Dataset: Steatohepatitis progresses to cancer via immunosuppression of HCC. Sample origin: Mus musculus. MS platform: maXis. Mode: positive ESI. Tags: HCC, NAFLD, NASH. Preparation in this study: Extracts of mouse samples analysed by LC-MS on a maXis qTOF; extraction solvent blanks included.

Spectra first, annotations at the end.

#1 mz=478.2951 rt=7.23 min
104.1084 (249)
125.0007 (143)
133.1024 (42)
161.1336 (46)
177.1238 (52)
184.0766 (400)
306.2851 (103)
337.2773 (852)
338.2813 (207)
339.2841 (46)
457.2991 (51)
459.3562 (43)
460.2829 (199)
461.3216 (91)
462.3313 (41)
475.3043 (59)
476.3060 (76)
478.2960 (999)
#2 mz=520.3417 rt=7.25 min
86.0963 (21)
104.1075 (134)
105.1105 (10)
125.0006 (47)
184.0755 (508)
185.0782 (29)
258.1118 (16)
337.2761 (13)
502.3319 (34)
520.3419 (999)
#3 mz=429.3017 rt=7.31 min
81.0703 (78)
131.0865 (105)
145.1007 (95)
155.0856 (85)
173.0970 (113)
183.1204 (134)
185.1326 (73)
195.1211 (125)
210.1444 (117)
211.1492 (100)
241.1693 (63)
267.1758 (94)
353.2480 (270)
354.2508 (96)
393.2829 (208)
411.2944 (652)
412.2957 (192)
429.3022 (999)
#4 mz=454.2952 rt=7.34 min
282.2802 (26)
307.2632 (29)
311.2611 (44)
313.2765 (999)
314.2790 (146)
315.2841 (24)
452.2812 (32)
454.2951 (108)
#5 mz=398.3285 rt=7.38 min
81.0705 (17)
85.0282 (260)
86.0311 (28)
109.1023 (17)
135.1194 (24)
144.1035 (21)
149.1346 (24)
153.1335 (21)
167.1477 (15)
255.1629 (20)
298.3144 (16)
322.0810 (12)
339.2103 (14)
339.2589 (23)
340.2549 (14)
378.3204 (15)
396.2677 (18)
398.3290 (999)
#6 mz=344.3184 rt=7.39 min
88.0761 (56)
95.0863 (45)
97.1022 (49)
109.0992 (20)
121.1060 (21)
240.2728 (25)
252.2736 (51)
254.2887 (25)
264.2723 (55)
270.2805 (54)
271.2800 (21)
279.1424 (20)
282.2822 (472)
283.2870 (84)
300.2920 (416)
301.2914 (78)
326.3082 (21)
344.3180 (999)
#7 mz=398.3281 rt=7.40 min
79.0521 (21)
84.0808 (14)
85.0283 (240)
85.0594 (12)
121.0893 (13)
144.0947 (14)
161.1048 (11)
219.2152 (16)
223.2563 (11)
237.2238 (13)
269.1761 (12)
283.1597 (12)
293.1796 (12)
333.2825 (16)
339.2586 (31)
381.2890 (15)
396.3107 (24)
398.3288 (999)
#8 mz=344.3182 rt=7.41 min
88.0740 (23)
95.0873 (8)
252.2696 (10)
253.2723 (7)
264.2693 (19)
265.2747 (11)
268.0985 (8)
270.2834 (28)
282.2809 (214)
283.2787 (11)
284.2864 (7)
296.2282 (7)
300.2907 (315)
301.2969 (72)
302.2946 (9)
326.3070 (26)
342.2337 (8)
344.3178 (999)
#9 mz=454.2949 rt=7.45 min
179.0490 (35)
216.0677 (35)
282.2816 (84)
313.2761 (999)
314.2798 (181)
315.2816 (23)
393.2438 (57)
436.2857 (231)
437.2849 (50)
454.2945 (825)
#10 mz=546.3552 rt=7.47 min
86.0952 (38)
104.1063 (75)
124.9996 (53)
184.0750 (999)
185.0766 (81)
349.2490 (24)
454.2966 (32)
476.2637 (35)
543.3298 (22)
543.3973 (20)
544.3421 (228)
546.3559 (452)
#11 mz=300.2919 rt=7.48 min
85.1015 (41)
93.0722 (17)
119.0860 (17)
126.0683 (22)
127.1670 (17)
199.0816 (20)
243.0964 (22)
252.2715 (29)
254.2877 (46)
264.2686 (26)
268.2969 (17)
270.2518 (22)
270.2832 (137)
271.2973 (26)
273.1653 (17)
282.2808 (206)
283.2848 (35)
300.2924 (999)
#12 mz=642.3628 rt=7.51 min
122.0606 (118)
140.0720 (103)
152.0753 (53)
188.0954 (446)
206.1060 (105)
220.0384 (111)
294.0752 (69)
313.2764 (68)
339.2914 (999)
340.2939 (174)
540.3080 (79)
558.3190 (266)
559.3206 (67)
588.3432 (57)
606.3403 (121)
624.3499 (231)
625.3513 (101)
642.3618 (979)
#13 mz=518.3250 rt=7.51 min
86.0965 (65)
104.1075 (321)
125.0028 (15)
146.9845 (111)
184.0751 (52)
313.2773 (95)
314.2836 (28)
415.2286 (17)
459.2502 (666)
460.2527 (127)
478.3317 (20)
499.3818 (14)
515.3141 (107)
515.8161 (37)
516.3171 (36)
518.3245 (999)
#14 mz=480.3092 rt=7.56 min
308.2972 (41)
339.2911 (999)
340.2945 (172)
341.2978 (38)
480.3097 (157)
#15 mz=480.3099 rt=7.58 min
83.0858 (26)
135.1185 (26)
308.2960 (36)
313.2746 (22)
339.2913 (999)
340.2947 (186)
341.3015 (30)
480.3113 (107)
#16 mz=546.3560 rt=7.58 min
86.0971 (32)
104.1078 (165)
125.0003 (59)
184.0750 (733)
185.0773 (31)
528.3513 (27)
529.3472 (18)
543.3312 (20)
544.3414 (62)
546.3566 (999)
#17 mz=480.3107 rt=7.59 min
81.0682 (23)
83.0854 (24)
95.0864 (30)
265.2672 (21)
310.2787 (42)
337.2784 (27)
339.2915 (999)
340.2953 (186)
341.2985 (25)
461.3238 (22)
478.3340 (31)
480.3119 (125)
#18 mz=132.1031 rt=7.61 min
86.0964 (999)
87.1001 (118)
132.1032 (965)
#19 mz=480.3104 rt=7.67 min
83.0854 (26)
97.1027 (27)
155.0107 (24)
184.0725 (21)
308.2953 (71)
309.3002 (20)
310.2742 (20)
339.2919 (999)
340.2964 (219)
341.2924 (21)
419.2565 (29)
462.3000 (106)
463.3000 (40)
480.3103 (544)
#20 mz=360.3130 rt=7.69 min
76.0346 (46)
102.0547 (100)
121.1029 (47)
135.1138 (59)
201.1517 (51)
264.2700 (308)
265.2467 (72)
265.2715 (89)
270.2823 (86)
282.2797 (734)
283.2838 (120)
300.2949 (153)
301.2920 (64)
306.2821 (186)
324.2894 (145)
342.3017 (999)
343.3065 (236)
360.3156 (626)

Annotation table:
1 (478.2951): Ion formula C23H45NO7P+; adduct and structure open.
Annotated peaks: m/z 478.2960 C23H45NO7P+ (precursor) | m/z 460.2829 C23H43NO6P+ | m/z 337.2773 C21H37O3+ | m/z 184.0766 C12H10NO+ | m/z 161.1336 C12H17+ | m/z 133.1024 C10H13+ | m/z 125.0007 C2H6O4P+ | m/z 104.1084 C5H14NO+
2 (520.3417): Fragments are those of a lysophosphatidylcholine. Mass fits LPC 18:2, C26H50NO7P, as [M+H]+.
Annotated peaks: m/z 520.3419 C26H51NO7P+ (precursor) | m/z 502.3319 C26H49NO6P+ | m/z 125.0006 C2H6O4P+ | m/z 104.1075 C5H14NO+ | m/z 86.0963 C5H12N+
3 (429.3017): Ion formula C27H41O4+; adduct and structure open. Confidence 0.98.
Annotated peaks: m/z 429.3022 C27H41O4+ (precursor) | m/z 411.2944 C27H39O3+ | m/z 393.2829 C27H37O2+ | m/z 353.2480 C24H33O2+ | m/z 267.1758 C19H23O+ | m/z 211.1492 C16H19+ | m/z 185.1326 C14H17+ | m/z 173.0970 C12H13O+ | m/z 155.0856 C12H11+ | m/z 145.1007 C11H13+ | m/z 131.0865 C10H11+ | m/z 81.0703 C6H9+
4 (454.2952): [M+H]+ of LPE 16:0, C21H44NO7P (rule-based lipid annotation). Branching and the place of the chain on the backbone are not determined.
Annotated peaks: m/z 454.2951 C21H45NO7P+ (precursor) | m/z 313.2765 C19H37O3+ | m/z 311.2611 C19H35O3+
5 (398.3285): Level 3: CAR 16:1 | C23H43NO4 | [M+H]+.
Annotated peaks: m/z 398.3290 C23H44NO4+ (precursor) | m/z 298.3144 C19H40NO+ | m/z 255.1629 C14H23O4+ | m/z 149.1346 C11H17+ | m/z 144.1035 C7H14NO2+ | m/z 109.1023 C8H13+ | m/z 85.0282 C4H5O2+ | m/z 81.0705 C6H9+
6 (344.3184): C20H42NO3+; most likely C20H41NO3 as [M+H]+. No structure assigned.
Candidates for C20H41NO3 [M+H]+, with the chance of each: 0.10 4-(hydroxymethyl)-2-methyl-6-tetradecyl-1,3-oxazinan-5-ol, CCCCCCCCCCCCCCC1OC(C)NC(CO)C1O | 0.90 something else
Annotated peaks: m/z 344.3180 C20H42NO3+ (precursor) | m/z 326.3082 C20H40NO2+ | m/z 300.2920 C18H38NO2+ | m/z 282.2822 C18H36NO+ | m/z 270.2805 C17H36NO+ | m/z 264.2723 C18H34N+ | m/z 97.1022 C7H13+ | m/z 95.0863 C7H11+ | m/z 88.0761 C4H10NO+
7 (398.3281): Ion formula C23H44NO4+; adduct and structure open. Confidence 0.99.
Annotated peaks: m/z 398.3288 C23H44NO4+ (precursor) | m/z 339.2586 C20H35O4+ | m/z 333.2825 C22H37O2+ | m/z 269.1761 C15H25O4+ | m/z 237.2238 C16H29O+ | m/z 85.0283 C4H5O2+ | m/z 84.0808 C5H10N+
8 (344.3182): C20H42NO3+; most likely C20H41NO3 as [M+H]+. No structure assigned.
Candidates for C20H41NO3 [M+H]+, with the chance of each: 0.10 4-(hydroxymethyl)-2-methyl-6-tetradecyl-1,3-oxazinan-5-ol, CCCCCCCCCCCCCCC1OC(C)NC(CO)C1O | 0.90 something else
Annotated peaks: m/z 344.3178 C20H42NO3+ (precursor) | m/z 326.3070 C20H40NO2+ | m/z 300.2907 C18H38NO2+ | m/z 282.2809 C18H36NO+ | m/z 270.2834 C17H36NO+ | m/z 264.2693 C18H34N+
9 (454.2949): LPE 16:0, C21H44NO7P, [M+H]+; lysophosphatidylethanolamine by its class-specific fragments. Branching and the place of the chain on the backbone are not determined.
Annotated peaks: m/z 454.2945 C21H45NO7P+ (precursor) | m/z 436.2857 C21H43NO6P+ | m/z 393.2438 C19H38O6P+ | m/z 313.2761 C19H37O3+ | m/z 282.2816 C18H36NO+
10 (546.3552): lysophosphatidylcholine; LPC 20:3; C28H52NO7P; [M+H]+.
Annotated peaks: m/z 546.3559 C28H53NO7P+ (precursor) | m/z 124.9996 C2H6O4P+ | m/z 104.1063 C5H14NO+
11 (300.2919): Ion formula C18H38NO2+; adduct and structure open.
Annotated peaks: m/z 300.2924 C18H38NO2+ (precursor) | m/z 282.2808 C18H36NO+ | m/z 270.2832 C17H36NO+ | m/z 264.2686 C18H34N+ | m/z 254.2877 C17H36N+ | m/z 252.2715 C17H34N+ | m/z 119.0860 C9H11+ | m/z 85.1015 C6H13+
12 (642.3628): Formula C36H44FN7O3 ([M+H]+), rings plus double bonds: 18. No structure assigned.
Annotated peaks: m/z 642.3618 C36H45FN7O3+ (precursor) | m/z 624.3499 C36H43FN7O2+ | m/z 606.3403 C36H41FN7O+
13 (518.3250): Tentative: LPC 16:0 (C24H50NO7P, [M+Na]+). The spectrum gives chain length, not branching or attachment site.
Annotated peaks: m/z 518.3245 C24H50NNaO7P+ (precursor) | m/z 459.2502 C21H41NaO7P+ | m/z 313.2773 C19H37O3+ | m/z 146.9845 C4H4O4P+ | m/z 104.1075 C5H14NO+ | m/z 86.0965 C5H12N+
14 (480.3092): LPE 18:1, C23H46NO7P, [M+H]+; lysophosphatidylethanolamine by its class-specific fragments. The chain is known only by its carbons and double bonds.
Annotated peaks: m/z 480.3097 C23H47NO7P+ (precursor) | m/z 339.2911 C21H39O3+ | m/z 308.2972 C20H38NO+
15 (480.3099): [M+H]+ of LPE 18:1, C23H46NO7P (rule-based lipid annotation). The chain is known only by its carbons and double bonds.
Annotated peaks: m/z 480.3113 C23H47NO7P+ (precursor) | m/z 339.2913 C21H39O3+
16 (546.3560): lysophosphatidylcholine; LPC 20:3; C28H52NO7P; [M+H]+. The chain is known only by its carbons and double bonds.
Annotated peaks: m/z 546.3566 C28H53NO7P+ (precursor) | m/z 125.0003 C2H6O4P+ | m/z 104.1078 C5H14NO+ | m/z 86.0971 C5H12N+
17 (480.3107): Level 3: LPE 18:1 | C23H46NO7P | [M+H]+. Double-bond position and branching are not determined.
Annotated peaks: m/z 480.3119 C23H47NO7P+ (precursor) | m/z 339.2915 C21H39O3+ | m/z 310.2787 C19H36NO2+
18 (132.1031): C6H14NO2+; most likely C6H13NO2 as [M+H]+. No structure assigned.
Candidates for C6H13NO2 [M+H]+, with the chance of each: 0.25 Leucine, CC(C)CC(N)C(=O)O | 0.08 Isoleucine, CCC(C)C(N)C(=O)O | 0.67 something else
Annotated peaks: m/z 132.1032 C6H14NO2+ (precursor) | m/z 86.0964 C5H12N+
19 (480.3104): Lipid: LPE 18:1 (C23H46NO7P, [M+H]+).
Annotated peaks: m/z 480.3103 C23H47NO7P+ (precursor) | m/z 462.3000 C23H45NO6P+ | m/z 339.2919 C21H39O3+ | m/z 308.2953 C20H38NO+
20 (360.3130): Level 3: C20H41NO4 | [M+H]+ | Cer 20:0;O3 or isomer. Sum composition; the individual chains are not resolved.
Annotated peaks: m/z 360.3156 C20H42NO4+ (precursor) | m/z 342.3017 C20H40NO3+ | m/z 324.2894 C20H38NO2+ | m/z 306.2821 C20H36NO+ | m/z 282.2797 C18H36NO+ | m/z 270.2823 C17H36NO+ | m/z 264.2700 C18H34N+ | m/z 121.1029 C9H13+ | m/z 102.0547 C4H8NO2+
